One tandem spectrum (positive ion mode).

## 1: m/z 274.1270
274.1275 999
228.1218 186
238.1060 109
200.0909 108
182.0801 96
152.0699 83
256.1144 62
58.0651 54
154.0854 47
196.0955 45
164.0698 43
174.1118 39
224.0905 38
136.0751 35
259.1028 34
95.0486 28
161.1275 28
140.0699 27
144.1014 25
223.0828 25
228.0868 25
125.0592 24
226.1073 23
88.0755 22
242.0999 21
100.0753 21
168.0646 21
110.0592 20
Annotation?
Likely formula C12H19NO6 ([M+H]+, ion C12H20NO6+). Likely class: Carboxylic acids and derivatives. Observed at 1.7 min.
Annotated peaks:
274.1275: precursor
259.1028: C11H17NO6+•
238.1060: C12H16NO4+ (2 H2O lost)
228.1218: C11H18NO4+ (CH2O2 lost)
224.0905: C11H14NO4+ (CH6O2 lost)
223.0828: C11H13NO4+•
200.0909: C9H14NO4+ (C3H6O2 lost)
196.0955: C10H14NO3+ (C2H6O3 lost)
182.0801: C9H12NO3+ (C3H8O3 lost)
174.1118: C8H16NO3+
168.0646: C8H10NO3+
164.0698: C9H10NO2+
154.0854: C8H12NO2+
152.0699: C8H10NO2+
144.1014: C7H14NO2+
140.0699: C7H10NO2+
136.0751: C8H10NO+
125.0592: C7H9O2+
110.0592: C6H8NO+
100.0753: C5H10NO+
95.0486: C6H7O+
88.0755: C4H10NO+
58.0651: C3H8N+

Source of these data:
Listed for the study as a whole: environmental samples, Synechococcus
Mass spectrometer: Q Exactive Plus
Preparation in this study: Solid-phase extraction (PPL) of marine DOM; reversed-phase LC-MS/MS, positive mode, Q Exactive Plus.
Method: positive mode MS2, Q Exactive Plus
Material: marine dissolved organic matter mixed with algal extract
Data set: DOM Inter-Laboratory-LCMS-2021-Lab030
MassIVE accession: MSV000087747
